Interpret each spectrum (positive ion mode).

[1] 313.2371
strong (>30%): 313.2367 [precursor] 295.2266 [C18H31O3+ (loss of H2O)] 277.2162 [C18H29O2+ (loss of 2 H2O)] 144.1018 121.1012 [C9H13+] 113.0960 [C7H13O+] 95.0855 [C7H11+] 93.0699 [C7H9+] 91.0542 [C7H7+] 85.1011 [C6H13+] 83.0856 [C6H11+] 81.0698 [C6H9+] 79.0542 [C6H7+] 71.0855 [C5H11+] 69.0699 [C5H9+] 67.0543 [C5H7+] 57.0702 [C4H9+] 55.0546 [C4H7+]
What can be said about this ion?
Ion formula C18H33O4+; adduct and structure open. Eluted at 12.0 min.

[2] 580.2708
strong (>30%): 580.2712 [precursor] 85.0395 [C3H5N2O+] 74.0059 [C2H4NS+]
medium (5-30%): 451.2279 [C20H39N2O5S2+] 348.2029 189.9982 177.0330 151.0331 [C7H7N2S+] 111.1168 [C8H15+] 97.1013 [C7H13+] 84.0443 [C4H6NO+] 69.0697 [C5H9+] 57.0700 [C4H9+] 55.0545 [C4H7+] 55.0182 [C3H3O+]
weak (<5%): 60.0809 [C3H10N+]
What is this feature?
Likely formula C25H45N3O8S2 ([M+H]+, ion C25H46N3O8S2+). Likely class: Carboxylic acids and derivatives. Eluted at 12.2 min.
Candidates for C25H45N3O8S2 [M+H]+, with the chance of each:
  CCCCCCCCCCCCOC(=O)CCSSCC(NC(=O)CCC(N)C(=O)O)C(=O)NCC(=O)O (in silico) 0.18
  CCCCCCCCCCCCC(CC(=O)O)SSCC(NC(=O)CCC(N)C(=O)O)C(=O)NCC(=O)O (in silico) 0.03
  none of these 0.79

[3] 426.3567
strong (>30%): 426.3593 [precursor] 85.0284 [C4H5O2+]
medium (5-30%): 345.2094 216.9778 198.9678 190.9628 184.0734 [C9H12O4+•] 172.9521 154.9420 86.0962 [C5H12N+] 60.0810 [C3H10N+] 58.0654 [C3H8N+] 56.9650 55.0545 [C4H7+]
weak (<5%): 264.2690 71.0731 57.0703 56.0498
Identity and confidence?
Ion formula C25H48NO4+; adduct and structure open. Likely class: Fatty Acyls. Eluted at 12.3 min.

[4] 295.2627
strong (>30%): 277.2161 263.2370 [C18H31O+ (loss of CH4O)] 245.2262 [C18H29+ (loss of CH6O2)] 121.1012 [C9H13+] 109.1013 [C8H13+] 97.1012 [C7H13+] 95.0855 [C7H11+] 93.0698 [C7H9+] 83.0855 [C6H11+] 81.0699 [C6H9+] 79.0541 [C6H7+] 69.0700 [C5H9+] 67.0544 [C5H7+] 57.0702 [C4H9+] 56.9651 55.0545 [C4H7+] 53.0025 [C3HO+]
medium (5-30%): 91.0542 [C7H7+]
Identity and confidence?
Precursor ion composition C19H35O2+; no structure assigned. Eluted at 12.4 min.

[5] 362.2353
strong (>30%): 362.2354 [precursor] 105.0005 [C3H5O2S+] 71.0855 [C5H11+] 57.0702 [C4H9+]
medium (5-30%): 273.1875 [C15H29O2S+ (loss of C3H7NO2)] 130.0324 [C5H8NOS+] 111.1167 [C8H15+] 97.1010 [C7H13+] 85.1012 [C6H13+] 76.0216 [C2H6NS+] 69.0700 [C5H9+] 58.9952 [C2H3S+] 55.0546 [C4H7+] 55.0182 [C3H3O+]
weak (<5%): 176.0380 106.0044 85.0107 83.0854
Best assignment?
Ion formula C18H36NO4S+; adduct and structure open. Likely class: Carboxylic acids and derivatives. Eluted at 12.4 min.

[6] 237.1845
strong (>30%): 57.0702 [C4H9+] 56.9651
medium (5-30%): 231.9951 196.1699 125.0599 [C7H9O2+] 69.0699 [C5H9+] 55.0546 [C4H7+]
weak (<5%): 197.1728 121.0640 95.0856 85.9078 81.0700 73.9914 58.0736
What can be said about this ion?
Likely formula C15H24O2 ([M+H]+, ion C15H25O2+). Eluted at 12.4 min.
Candidates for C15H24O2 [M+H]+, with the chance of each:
  2,6-di-tert-butyl-4-methoxyphenol, COc1cc(C(C)(C)C)c(O)c(C(C)(C)C)c1 0.25
  2,5-Di-tert-butyl-4-methoxyphenol, COc1cc(C(C)(C)C)c(O)cc1C(C)(C)C 0.10
  3,5-Di-tert-butyl-4-hydroxybenzyl alcohol, CC(C)(C)c1cc(CO)cc(C(C)(C)C)c1O 0.05
  none of these 0.60

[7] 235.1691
strong (>30%): 235.1693 [precursor] 57.0702 [C4H9+]
medium (5-30%): 179.1061 [C11H15O2+ (loss of C4H8)]
weak (<5%): 58.0735 53.0026 51.0233
Which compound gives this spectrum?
Ion formula C15H23O2+; adduct and structure open. Eluted at 12.5 min.

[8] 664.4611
strong (>30%): 664.4620 [precursor] 277.2160 [C18H29O2+] 177.1120 [C8H17O4+] 133.0859 [C6H13O3+] 89.0596 [C4H9O2+] 57.0702 [C4H9+]
medium (5-30%): 321.2406 233.1901 [C16H25O+] 209.1167 [C12H17O3+] 184.0733 [C9H12O4+•] 165.0912 [C10H13O2+] 150.0675 131.0702 [C6H11O3+] 121.0648 [C8H9O+] 104.1070 91.0543 [C7H7+] 87.0440 [C4H7O2+] 86.0965
Identity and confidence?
Ion formula C34H66NO11+; adduct and structure open. Eluted at 12.7 min.

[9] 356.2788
strong (>30%): 356.2791 [precursor] 128.0705 [C6H10NO2+] 70.0652 [C4H8N+]
medium (5-30%): 310.2740 [C19H36NO2+ (loss of CH2O2)] 227.1277 [C12H19O4+] 142.0863 [C7H12NO2+] 100.0756 [C5H10NO+] 82.0650 [C5H8N+] 57.0701 [C4H9+]
weak (<5%): 184.0733 129.0737 121.0646 55.0545 55.0419
Annotation?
Ion formula C20H38NO4+; adduct and structure open. Likely class: Carboxylic acids and derivatives. Eluted at 12.9 min.

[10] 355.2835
strong (>30%): 355.2839 [precursor] 71.0855 [C5H11+]
medium (5-30%): 299.2585 [C18H35O3+ (loss of C3H4O)] 128.0701 111.1168 [C8H15+] 109.1011 [C8H13+] 99.0804 [C6H11O+] 97.1013 [C7H13+] 95.0854 [C7H11+] 83.0855 [C6H11+] 81.0699 [C6H9+] 69.0699 [C5H9+] 67.0543 [C5H7+] 57.0701 [C4H9+] 57.0338 [C3H5O+] 55.0546 [C4H7+]
weak (<5%): 245.2244 79.0543 [C6H7+]
Which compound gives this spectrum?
Ion formula C21H39O4+; adduct and structure open. Eluted at 13.1 min.

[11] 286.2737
strong (>30%): 286.2740 [precursor] 58.0654 [C3H8N+]
medium (5-30%): 76.0394 [C2H6NO2+] 57.0702 [C4H9+]
weak (<5%): 56.9651
Identity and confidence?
Likely formula C17H35NO2 ([M+H]+, ion C17H36NO2+). Eluted at 13.2 min.
Candidates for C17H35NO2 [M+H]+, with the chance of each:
  dodecyl 3-(dimethylamino)propanoate, CCCCCCCCCCCCOC(=O)CCN(C)C 0.10
  none of these 0.90

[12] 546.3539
strong (>30%): 546.3546 [precursor] 184.0733
medium (5-30%): 146.9814 [C2H5NaO4P+] 124.9996 104.1070 [C5H14NO+] 98.9841 86.0964 [C5H12N+] 71.0730 60.0811 [C3H10N+]
weak (<5%): 185.0772
What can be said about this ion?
Ion formula C26H54NNaO7P+; adduct and structure open. Likely class: Glycerophospholipids. Another ion of the same compound would help confirm this. Eluted at 13.4 min.

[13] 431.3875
strong (>30%): 431.3873 [precursor] 165.0910 [C10H13O2+]
medium (5-30%): 166.0944 107.0492 97.1013 [C7H13+] 91.0544 83.0855 [C6H11+] 69.0698 67.0544 57.0702 [C4H9+] 55.0546
weak (<5%): 405.1958 164.0825 125.1321 111.1170 [C8H15+] 79.0543 71.0855 [C5H11+] 65.0387
Identity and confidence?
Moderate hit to alpha-Tocopherol, Cc1c(C)c2c(c(C)c1O)CCC(C)(CCCC(C)CCCC(C)CCCC(C)C)O2; C29H50O2 as [M+H]+. The formula is firmer than the structure. Branching and double-bond position are not determined by this spectrum. Belongs to Lipids and lipid-like molecules > Prenol lipids. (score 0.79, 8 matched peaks). Eluted at 13.4 min.

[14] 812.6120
strong (>30%): 184.0733 [C5H15NO4P+] 124.9998 [C2H6O4P+] 86.0964 [C5H12N+]
medium (5-30%): 812.6144 [precursor] 71.0730 60.0810 [C3H10N+]
weak (<5%): 185.0772 104.1069 98.9841 87.0997
Identity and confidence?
Level 3: PC 38:3 | C46H86NO8P | [M+H]+. Eluted at 13.5 min.

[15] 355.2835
strong (>30%): 355.2841 [precursor] 95.0855 [C7H11+] 81.0699 [C6H9+] 71.0856 [C5H11+]
medium (5-30%): 299.2574 [C18H35O3+ (loss of C3H4O)] 155.1430 [C10H19O+] 109.1011 [C8H13+] 97.1010 [C7H13+] 91.9217 85.1011 [C6H13+] 83.0855 [C6H11+] 69.0699 [C5H9+] 67.0544 [C5H7+] 57.0702 [C4H9+] 57.0338 [C3H5O+] 55.0546 [C4H7+]
weak (<5%): 137.1317 [C10H17+] 79.0542 [C6H7+]
Which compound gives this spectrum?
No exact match. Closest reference: MG 14:0 ([M+H-H2O]+ 285.2424), shifted by +70.0419 (+C4H6O). Ion formula C21H39O4+. The link is tentative. Eluted at 13.5 min.

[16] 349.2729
strong (>30%): 349.2736 [precursor] 331.2627 [C22H35O2+ (loss of H2O)] 91.0541 [C7H7+]
medium (5-30%): 332.2659 313.2522 [C22H33O+ (loss of 2 H2O)] 107.0491 [C7H7O+] 95.0855 [C7H11+] 95.0492 [C6H7O+] 93.0698 [C7H9+] 81.0700 [C6H9+] 79.0542 [C6H7+] 69.0700 [C5H9+] 67.0543 [C5H7+] 65.0387 [C5H5+] 57.0702 [C4H9+] 55.0545 [C4H7+] 53.0390 [C4H5+] 51.0233 [C4H3+]
Best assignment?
Ion formula C22H37O3+; adduct and structure open. Eluted at 13.6 min.

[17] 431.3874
strong (>30%): 165.0909 [C10H13O2+]
medium (5-30%): 431.3889 [precursor] 166.0944 111.1171 [C8H15+] 83.0857 [C6H11+] 71.0858 [C5H11+] 69.0699 57.0703 [C4H9+] 55.0546
weak (<5%): 391.1046 164.0832 107.0493 97.1013 [C7H13+] 91.9224 91.0541 85.1012 [C6H13+] 79.0543 67.0544
Which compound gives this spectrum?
Formula C29H50O2, ion [M+H]+. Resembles alpha-Tocopherol (Cc1c(C)c2c(c(C)c1O)CCC(C)(CCCC(C)CCCC(C)CCCC(C)C)O2) but not peak for peak; possibly an isomer. The spectrum does not place double bonds or branches. Belongs to Lipids and lipid-like molecules / Prenol lipids. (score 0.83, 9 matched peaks). Eluted at 13.8 min.

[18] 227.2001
strong (>30%): 97.1013 [C7H13+] 95.0856 [C7H11+] 95.0491 [C6H7O+] 83.0854 [C6H11+] 81.0697 [C6H9+] 69.0699 [C5H9+] 67.0544 [C5H7+] 57.0701 [C4H9+] 55.0545 [C4H7+] 51.0233 [C4H3+]
medium (5-30%): 191.1785 [C14H23+ (loss of 2 H2O)] 172.0422 170.0269 141.0006 109.1013 [C8H13+] 91.0542 [C7H7+] 79.0543 [C6H7+] 71.0856 [C5H11+]
Best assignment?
Likely formula C14H26O2 ([M+H]+, ion C14H27O2+). Likely class: Fatty Acyls. Eluted at 13.8 min.

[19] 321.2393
strong (>30%): 321.2409 [precursor] 81.0698 [C6H9+] 67.0544 [C5H7+]
medium (5-30%): 250.2521 184.0732 123.1168 [C9H15+] 109.1012 [C8H13+] 95.0854 [C7H11+] 65.0388 [C5H5+] 55.0545 [C4H7+]
weak (<5%): 121.1007 [C9H13+] 107.0854 [C8H11+] 83.0854 [C6H11+] 81.1147 79.0545 [C6H7+] 72.0356 57.0702 [C4H9+] 56.9651
Best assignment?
Ion formula C18H34NaO3+; adduct and structure open. Another ion of the same compound would help confirm this. Eluted at 13.9 min.

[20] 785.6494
strong (>30%): 184.0732 [C5H15NO4P+] 124.9998 [C2H6O4P+] 86.0964 [C5H12N+]
medium (5-30%): 98.9841 [H4O4P+] 71.0730 60.0810 [C3H10N+]
weak (<5%): 104.1069
Which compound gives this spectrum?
Level 3: SM 40:2;O2 | C45H89N2O6P | [M+H]+. Only the total of carbons and double bonds is known. Eluted at 14.0 min.

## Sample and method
Organism: Homo sapiens
MS platform: Q Exactive
Sample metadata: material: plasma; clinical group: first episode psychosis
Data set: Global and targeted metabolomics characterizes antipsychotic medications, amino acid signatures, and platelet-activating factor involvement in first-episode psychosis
